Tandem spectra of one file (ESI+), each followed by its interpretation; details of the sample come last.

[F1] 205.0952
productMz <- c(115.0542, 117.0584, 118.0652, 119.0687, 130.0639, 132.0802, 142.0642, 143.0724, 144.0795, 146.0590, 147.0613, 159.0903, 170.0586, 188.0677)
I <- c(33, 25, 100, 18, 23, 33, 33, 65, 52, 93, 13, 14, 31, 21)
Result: C11H12N2O2, seen as [M+H]+. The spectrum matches Tryptophan, NC(Cc1c[nH]c2ccccc12)C(=O)O (MSI level 2). Compound class: Organoheterocyclic compounds > Indoles and derivatives. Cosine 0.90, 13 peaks. Retention 2.6 min.
Assigned peaks: 115.0542 C9H7+ (C2H6N2O2 lost); 118.0652 C8H8N+ (piece *c1c[nH]c2ccccc12); 130.0639 C9H8N+ indolylmethyl (quinolinium); 132.0802 C9H10N+ (piece *Cc1c[nH]c2ccccc12); 142.0642 C10H8N+ (CH5NO2 lost); 144.0795 C10H10N+ (CH3NO2 lost); 146.0590 C9H8NO+ (C2H5NO lost); 159.0903 C10H11N2+ tryptophan immonium; 170.0586 C11H8NO+ (H2O + NH3 lost)

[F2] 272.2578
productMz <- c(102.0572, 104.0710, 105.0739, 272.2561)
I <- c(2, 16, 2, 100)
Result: Composition C16H34NO2+; not identified further. Retention 6.6 min.
Possible structures for C16H33NO2 [M+H]+ (probability): 2-(Dodecyldimethylammonio)acetate, CCCCCCCCCCCC[N+](C)(C)CC(=O)[O-]: 30%; something else: 70%
Assigned peaks: 104.0710 C4H10NO2+; 272.2561 C16H34NO2+ (precursor)

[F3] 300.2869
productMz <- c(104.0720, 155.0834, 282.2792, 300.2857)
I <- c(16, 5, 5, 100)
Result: Composition C18H38NO2+; not identified further. Retention 7.4 min.
Assigned peaks: 104.0720 C4H10NO2+; 282.2792 C18H36NO+ (H2O lost)

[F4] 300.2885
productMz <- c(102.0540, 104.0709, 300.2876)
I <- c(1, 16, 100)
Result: Composition C18H38NO2+; not identified further. Likely class: Carboxylic acids and derivatives. Retention 7.4 min.
Possible structures for C18H37NO2 [M+H]+ (probability): 2-[dimethyl(tetradecyl)azaniumyl]acetate, CCCCCCCCCCCCCC[N+](C)(C)CC(=O)[O-]: 30%; something else: 70%
Assigned peaks: 102.0540 C4H8NO2+; 104.0709 C4H10NO2+; 300.2876 C18H38NO2+ (precursor)

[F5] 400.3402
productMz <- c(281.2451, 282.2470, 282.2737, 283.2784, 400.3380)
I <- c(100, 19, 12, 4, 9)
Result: Likely formula C23H46NO4 ([M]+, ion C23H46NO4+). Retention 7.7 min.
Possible structures for C23H46NO4 [M]+ (probability): CCCCCCC=CCCCCCCCC(=O)OCC[N+](C)(CCO)CCO: 25%; 2-[(3S)-3-acetyloxyhexadecanoyl]oxyethyl-trimethylazanium, CCCCCCCCCCCCCC(CC(=O)OCC[N+](C)(C)C)OC(C)=O: 9%; something else: 66%
Assigned peaks: 281.2451 C18H33O2+; 400.3380 C23H46NO4+ (precursor)

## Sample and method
Source given for the study: Homo sapiens
MS platform: maXis
Run details: health: asthma; material: child mattress dust
Project: Mattress Dust
Keywords: asthma
